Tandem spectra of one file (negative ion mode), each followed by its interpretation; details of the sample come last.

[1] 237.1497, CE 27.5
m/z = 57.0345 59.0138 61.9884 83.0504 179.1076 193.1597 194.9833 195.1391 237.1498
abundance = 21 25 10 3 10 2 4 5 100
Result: Ion formula C14H21O3-; adduct and structure open. Confidence 1.00.
Assigned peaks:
  237.1498 C14H21O3- precursor
  195.1391 C12H19O2-
  193.1597 C13H21O-
  179.1076 C11H15O2-
  83.0504 C5H7O-
  59.0138 C2H3O2-
  57.0345 C3H5O-

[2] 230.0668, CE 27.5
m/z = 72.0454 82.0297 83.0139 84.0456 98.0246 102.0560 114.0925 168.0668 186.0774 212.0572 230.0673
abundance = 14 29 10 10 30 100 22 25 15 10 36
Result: Likely formula C9H13NO6 ([M-H]-, ion C9H12NO6-). Class: Carboxylic acids and derivatives. Confidence 1.00.
Assigned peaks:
  230.0673 C9H12NO6- precursor
  212.0572 C9H10NO5-
  186.0774 C8H12NO4-
  168.0668 C8H10NO3-
  114.0925 C6H12NO-
  102.0560 C4H8NO2-
  98.0246 C4H4NO2-
  84.0456 C4H6NO-
  83.0139 C4H3O2-
  82.0297 C4H4NO-
  72.0454 C3H6NO-

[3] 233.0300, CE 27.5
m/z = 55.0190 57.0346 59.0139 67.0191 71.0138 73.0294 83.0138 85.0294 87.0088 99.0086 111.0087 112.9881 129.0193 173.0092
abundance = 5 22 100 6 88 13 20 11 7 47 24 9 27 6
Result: Likely formula C8H10O8 ([M-H]-, ion C8H9O8-). Confidence 0.96.
Assigned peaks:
  173.0092 C6H5O6-
  129.0193 C5H5O4-
  112.9881 C4HO4-
  111.0087 C5H3O3-
  99.0086 C4H3O3-
  87.0088 C3H3O3-
  85.0294 C4H5O2-
  83.0138 C4H3O2-
  73.0294 C3H5O2-
  71.0138 C3H3O2-
  67.0191 C4H3O-
  59.0139 C2H3O2-
  57.0346 C3H5O-
  55.0190 C3H3O-

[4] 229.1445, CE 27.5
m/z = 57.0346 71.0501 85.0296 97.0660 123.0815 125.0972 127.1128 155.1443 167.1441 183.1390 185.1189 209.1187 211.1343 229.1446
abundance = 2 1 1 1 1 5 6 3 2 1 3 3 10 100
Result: Ion formula C12H21O4-; adduct and structure open. Confidence 1.00.
Assigned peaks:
  229.1446 C12H21O4- precursor
  211.1343 C12H19O3-
  185.1189 C10H17O3-
  183.1390 C11H19O2-
  167.1441 C11H19O-
  155.1443 C10H19O-
  127.1128 C8H15O-
  125.0972 C8H13O-
  123.0815 C8H11O-
  97.0660 C6H9O-
  85.0296 C4H5O2-
  71.0501 C4H7O-
  57.0346 C3H5O-

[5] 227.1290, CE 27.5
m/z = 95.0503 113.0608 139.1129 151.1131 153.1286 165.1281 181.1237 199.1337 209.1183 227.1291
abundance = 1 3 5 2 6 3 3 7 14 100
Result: Ion formula C12H19O4-; adduct and structure open. Confidence 1.00.
Assigned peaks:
  227.1291 C12H19O4- precursor
  209.1183 C12H17O3-
  199.1337 C11H19O3-
  181.1237 C11H17O2-
  165.1281 C11H17O-
  153.1286 C10H17O-
  151.1131 C10H15O-
  139.1129 C9H15O-
  113.0608 C6H9O2-
  95.0503 C6H7O-

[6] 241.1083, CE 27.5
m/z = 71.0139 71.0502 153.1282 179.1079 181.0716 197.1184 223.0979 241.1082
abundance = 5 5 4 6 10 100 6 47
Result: Likely formula C12H18O5 ([M-H]-, ion C12H17O5-). Confidence 0.98.
Assigned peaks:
  241.1082 C12H17O5- precursor
  223.0979 C12H15O4-
  197.1184 C11H17O3-
  179.1079 C11H15O2-
  153.1282 C10H17O-
  71.0502 C4H7O-
  71.0139 C3H3O2-

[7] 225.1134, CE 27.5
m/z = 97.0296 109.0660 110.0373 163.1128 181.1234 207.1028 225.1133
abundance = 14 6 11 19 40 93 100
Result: Level 3: related to the [M-H]- ion of 5-(4-methyl-5-oxo-2H-furan-3-yl)pentanoic acid, CC1=C(CCCCC(=O)O)COC1=O, with +C2H4 (+28.0313 Da). 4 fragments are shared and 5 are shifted. Formula C12H18O4, [M-H]-. The scaffold is a hypothesis.
Assigned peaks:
  225.1133 C12H17O4- precursor
  207.1028 C12H15O3-
  181.1234 C11H17O2-
  163.1128 C11H15O-
  109.0660 C7H9O-
  97.0296 C5H5O2-

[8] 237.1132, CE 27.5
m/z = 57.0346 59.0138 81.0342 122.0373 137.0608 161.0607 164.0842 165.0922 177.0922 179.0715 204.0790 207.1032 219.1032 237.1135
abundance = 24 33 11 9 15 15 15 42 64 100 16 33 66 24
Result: Ion formula C13H17O4-; adduct and structure open. Confidence 1.00.
Assigned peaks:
  237.1135 C13H17O4- precursor
  219.1032 C13H15O3-
  207.1032 C12H15O3-
  204.0790 C12H12O3-•
  179.0715 C10H11O3-
  177.0922 C11H13O2-
  165.0922 C10H13O2-
  164.0842 C10H12O2-•
  161.0607 C10H9O2-
  137.0608 C8H9O2-
  81.0342 C5H5O-
  59.0138 C2H3O2-
  57.0346 C3H5O-

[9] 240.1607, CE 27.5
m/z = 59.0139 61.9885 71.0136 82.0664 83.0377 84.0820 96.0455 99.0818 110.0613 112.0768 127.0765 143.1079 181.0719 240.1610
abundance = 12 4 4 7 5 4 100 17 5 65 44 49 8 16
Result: Ion formula probably C13H22NO3-. Confidence 0.86.
Assigned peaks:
  240.1610 C13H22NO3- precursor
  143.1079 C8H15O2-
  127.0765 C7H11O2-
  112.0768 C6H10NO-
  110.0613 C6H8NO-
  99.0818 C6H11O-
  96.0455 C5H6NO-
  84.0820 C5H10N-
  82.0664 C5H8N-
  71.0136 C3H3O2-
  59.0139 C2H3O2-

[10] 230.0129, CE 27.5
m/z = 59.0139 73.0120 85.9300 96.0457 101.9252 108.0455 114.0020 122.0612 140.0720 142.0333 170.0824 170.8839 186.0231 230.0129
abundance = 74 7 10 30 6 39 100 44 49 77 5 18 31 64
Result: Likely formula C8H9NO5S ([M-H]-, ion C8H8NO5S-). Class: Carboxylic acids and derivatives. Confidence 0.93.
Assigned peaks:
  230.0129 C8H8NO5S- precursor
  186.0231 C7H8NO3S-
  142.0333 C6H8NOS-
  122.0612 C7H8NO-
  114.0020 C4H4NOS-
  108.0455 C6H6NO-
  96.0457 C5H6NO-
  73.0120 C3H5S-
  59.0139 C2H3O2-
Chance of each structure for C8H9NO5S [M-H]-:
  O=C(O)C1CSC2(C(=O)O)CCC(=O)N12 0.53
  other 0.47

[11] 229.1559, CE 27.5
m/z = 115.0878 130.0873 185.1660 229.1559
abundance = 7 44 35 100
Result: Likely formula C11H22N2O3 ([M-H]-, ion C11H21N2O3-). Class: Carboxylic acids and derivatives. Confidence 0.99.
Assigned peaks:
  229.1559 C11H21N2O3- precursor
  185.1660 C10H21N2O-
  130.0873 C6H12NO2-
  115.0878 C5H11N2O-
Chance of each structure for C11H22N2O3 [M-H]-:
  Valylleucine, CC(C)CC(NC(=O)C(N)C(C)C)C(=O)O 0.19
  ValylIsoleucine, CCC(C)C(NC(=O)C(N)C(C)C)C(=O)O 0.10
  other 0.71

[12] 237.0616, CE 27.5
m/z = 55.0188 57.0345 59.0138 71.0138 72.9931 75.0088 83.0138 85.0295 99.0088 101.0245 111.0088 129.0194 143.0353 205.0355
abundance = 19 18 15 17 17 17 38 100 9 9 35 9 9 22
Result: Likely formula C8H14O8 ([M-H]-, ion C8H13O8-). Confidence 0.98.
Assigned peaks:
  205.0355 C7H9O7-
  143.0353 C6H7O4-
  129.0194 C5H5O4-
  111.0088 C5H3O3-
  101.0245 C4H5O3-
  99.0088 C4H3O3-
  85.0295 C4H5O2-
  83.0138 C4H3O2-
  75.0088 C2H3O3-
  72.9931 C2HO3-
  71.0138 C3H3O2-
  59.0138 C2H3O2-
  57.0345 C3H5O-
  55.0188 C3H3O-

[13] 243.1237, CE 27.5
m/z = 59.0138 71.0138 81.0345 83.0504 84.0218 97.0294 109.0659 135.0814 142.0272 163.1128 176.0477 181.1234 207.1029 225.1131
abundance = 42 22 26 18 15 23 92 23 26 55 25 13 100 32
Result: Ion formula C12H19O5-; adduct and structure open. Confidence 1.00.
Assigned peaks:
  225.1131 C12H17O4-
  207.1029 C12H15O3-
  181.1234 C11H17O2-
  163.1128 C11H15O-
  142.0272 C6H6O4-•
  135.0814 C9H11O-
  109.0659 C7H9O-
  97.0294 C5H5O2-
  83.0504 C5H7O-
  81.0345 C5H5O-
  71.0138 C3H3O2-
  59.0138 C2H3O2-

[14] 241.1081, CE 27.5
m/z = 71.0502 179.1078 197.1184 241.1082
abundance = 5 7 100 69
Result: Likely formula C12H18O5 ([M-H]-, ion C12H17O5-). Confidence 0.99.
Assigned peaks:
  241.1082 C12H17O5- precursor
  197.1184 C11H17O3-
  179.1078 C11H15O2-
  71.0502 C4H7O-

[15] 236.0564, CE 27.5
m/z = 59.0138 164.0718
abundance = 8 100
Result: Likely formula C11H11NO5 ([M-H]-, ion C11H10NO5-). Confidence 0.95.
Assigned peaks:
  164.0718 C9H10NO2-
  59.0138 C2H3O2-
Chance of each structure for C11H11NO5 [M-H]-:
  N-(carboxycarbonyl)-phenylalanine, O=C(O)C(=O)NC(Cc1ccccc1)C(=O)O 0.44
  CCOC(=O)c1cccc(NC(=O)C(=O)O)c1 (in silico) 0.03
  other 0.53

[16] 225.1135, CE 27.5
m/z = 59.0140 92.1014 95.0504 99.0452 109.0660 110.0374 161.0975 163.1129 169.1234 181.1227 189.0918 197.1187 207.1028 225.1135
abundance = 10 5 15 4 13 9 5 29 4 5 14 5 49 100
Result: Ion formula C12H17O4-; adduct and structure open. Confidence 1.00.
Assigned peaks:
  225.1135 C12H17O4- precursor
  207.1028 C12H15O3-
  197.1187 C11H17O3-
  189.0918 C12H13O2-
  181.1227 C11H17O2-
  169.1234 C10H17O2-
  163.1129 C11H15O-
  161.0975 C11H13O-
  110.0374 C6H6O2-•
  109.0660 C7H9O-
  99.0452 C5H7O2-
  95.0504 C6H7O-
  59.0140 C2H3O2-

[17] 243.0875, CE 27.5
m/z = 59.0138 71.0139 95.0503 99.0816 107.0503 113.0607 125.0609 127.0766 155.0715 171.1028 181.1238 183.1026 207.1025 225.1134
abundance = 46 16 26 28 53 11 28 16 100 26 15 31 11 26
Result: Ion formula C11H15O6-; adduct and structure open. Confidence 1.00.
Assigned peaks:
  171.1028 C9H15O3-
  155.0715 C8H11O3-
  127.0766 C7H11O2-
  125.0609 C7H9O2-
  113.0607 C6H9O2-
  107.0503 C7H7O-
  99.0816 C6H11O-
  95.0503 C6H7O-
  71.0139 C3H3O2-
  59.0138 C2H3O2-

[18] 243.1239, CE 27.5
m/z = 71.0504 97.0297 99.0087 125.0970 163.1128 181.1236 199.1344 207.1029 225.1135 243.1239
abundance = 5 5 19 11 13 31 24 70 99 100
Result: Level 2: 4-Oxododecanedioic acid | C12H20O5 | [M-H]- | O=C(O)CCCCCCCC(=O)CCC(=O)O In shorthand, FA 12:2;O3. Belongs to Organic acids and derivatives / Keto acids and derivatives.
Assigned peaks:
  243.1239 C12H19O5- precursor
  225.1135 C12H17O4-
  207.1029 C12H15O3-
  199.1344 C11H19O3-
  181.1236 C11H17O2-
  163.1128 C11H15O-
  125.0970 C8H13O-
  99.0087 C4H3O3- from *C(=O)CCC(=O)O
  97.0297 C5H5O2-
  71.0504 C4H7O-

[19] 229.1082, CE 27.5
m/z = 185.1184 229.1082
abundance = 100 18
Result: Likely formula C11H18O5 ([M-H]-, ion C11H17O5-). Confidence 1.00.
Assigned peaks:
  229.1082 C11H17O5- precursor
  185.1184 C10H17O3-

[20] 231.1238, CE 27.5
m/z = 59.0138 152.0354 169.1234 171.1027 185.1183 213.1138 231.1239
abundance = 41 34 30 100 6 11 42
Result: Ion formula C11H19O5-; adduct and structure open. Class: Hydroxy acids and derivatives. Confidence 1.00.
Assigned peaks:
  231.1239 C11H19O5- precursor
  213.1138 C11H17O4-
  185.1183 C10H17O3-
  171.1027 C9H15O3-
  169.1234 C10H17O2-
  59.0138 C2H3O2-

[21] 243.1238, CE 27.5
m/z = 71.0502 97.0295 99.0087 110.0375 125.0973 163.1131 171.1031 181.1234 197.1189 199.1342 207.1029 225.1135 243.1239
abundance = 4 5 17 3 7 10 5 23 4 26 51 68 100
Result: 4-Oxododecanedioic acid, C12H20O5, [M-H]-, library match (level 2). SMILES O=C(O)CCCCCCCC(=O)CCC(=O)O. Belongs to Organic acids and derivatives / Keto acids and derivatives.
Assigned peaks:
  243.1239 C12H19O5- precursor
  225.1135 C12H17O4-
  207.1029 C12H15O3-
  199.1342 C11H19O3-
  197.1189 C11H17O3-
  181.1234 C11H17O2-
  163.1131 C11H15O-
  125.0973 C8H13O-
  99.0087 C4H3O3- from *C(=O)CCC(=O)O
  97.0295 C5H5O2-
  71.0502 C4H7O-

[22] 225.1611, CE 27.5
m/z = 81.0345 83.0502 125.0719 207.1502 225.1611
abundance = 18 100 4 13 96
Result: Likely formula C12H22N2O2 ([M-H]-, ion C12H21N2O2-). Confidence 0.99.
Assigned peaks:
  225.1611 C12H21N2O2- precursor
  207.1502 C12H19N2O-
  125.0719 C6H9N2O-
  83.0502 C5H7O-
  81.0345 C5H5O-

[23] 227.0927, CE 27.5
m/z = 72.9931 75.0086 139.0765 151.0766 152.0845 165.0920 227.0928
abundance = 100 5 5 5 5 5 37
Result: Likely formula C11H16O5 ([M-H]-, ion C11H15O5-). Confidence 0.99.
Assigned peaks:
  227.0928 C11H15O5- precursor
  165.0920 C10H13O2-
  151.0766 C9H11O2-
  139.0765 C8H11O2-
  75.0086 C2H3O3-
  72.9931 C2HO3-
Chance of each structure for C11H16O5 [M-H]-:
  CC1=CC(=O)CC(C)(C)C1(O)C(O)C(=O)O (in silico) 0.15
  other 0.85

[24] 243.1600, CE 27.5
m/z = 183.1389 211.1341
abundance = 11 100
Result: Ion formula C13H23O4-; adduct and structure open. Confidence 1.00.
Assigned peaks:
  211.1341 C12H19O3-
  183.1389 C11H19O2-

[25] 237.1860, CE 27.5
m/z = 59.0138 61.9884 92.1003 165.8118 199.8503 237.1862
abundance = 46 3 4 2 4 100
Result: Likely formula C15H26O2 ([M-H]-, ion C15H25O2-). Confidence 0.93.
Assigned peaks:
  237.1862 C15H25O2- precursor
  59.0138 C2H3O2-
Chance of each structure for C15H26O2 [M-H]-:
  Bisabolol oxide B, CC1=CCC(C2(C)CCC(C(C)(C)O)O2)CC1 0.10
  other 0.90

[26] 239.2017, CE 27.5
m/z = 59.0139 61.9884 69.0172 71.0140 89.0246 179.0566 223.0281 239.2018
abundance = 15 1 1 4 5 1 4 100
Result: Likely formula C15H28O2 ([M-H]-, ion C15H27O2-). Confidence 0.96.
Assigned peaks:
  239.2018 C15H27O2- precursor
  71.0140 C3H3O2-
  59.0139 C2H3O2-

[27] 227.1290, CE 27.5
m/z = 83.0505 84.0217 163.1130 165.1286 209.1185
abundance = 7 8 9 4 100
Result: Ion formula C12H19O4-; adduct and structure open. Confidence 1.00.
Assigned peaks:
  209.1185 C12H17O3-
  165.1286 C11H17O-
  163.1130 C11H15O-
  83.0505 C5H7O-

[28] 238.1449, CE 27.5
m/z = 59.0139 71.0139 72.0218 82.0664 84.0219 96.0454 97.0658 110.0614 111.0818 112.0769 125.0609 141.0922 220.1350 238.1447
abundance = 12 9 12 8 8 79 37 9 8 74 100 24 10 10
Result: Ion formula C13H20NO3-; adduct and structure open. Confidence 1.00.
Assigned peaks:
  238.1447 C13H20NO3- precursor
  220.1350 C13H18NO2-
  141.0922 C8H13O2-
  125.0609 C7H9O2-
  112.0769 C6H10NO-
  111.0818 C7H11O-
  110.0614 C6H8NO-
  97.0658 C6H9O-
  96.0454 C5H6NO-
  82.0664 C5H8N-
  71.0139 C3H3O2-
  59.0139 C2H3O2-

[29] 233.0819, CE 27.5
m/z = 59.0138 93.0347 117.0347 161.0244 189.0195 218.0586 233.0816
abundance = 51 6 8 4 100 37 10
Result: Likely formula C13H14O4 ([M-H]-, ion C13H13O4-). Confidence 0.98.
Assigned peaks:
  233.0816 C13H13O4- precursor
  218.0586 C12H10O4-•
  161.0244 C9H5O3-
  117.0347 C8H5O-
  93.0347 C6H5O-
  59.0138 C2H3O2-

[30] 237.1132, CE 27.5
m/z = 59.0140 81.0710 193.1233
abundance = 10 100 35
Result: Ion formula C13H17O4-; adduct and structure open. Confidence 0.98.
Assigned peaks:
  193.1233 C12H17O2-
  81.0710 C6H9-
  59.0140 C2H3O2-

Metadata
Species named by the depositors: Cycas revoluta
Instrument: Q Exactive
Project: Reference metabolome of Cycas revoluta, several tissues, redundant spectra removed
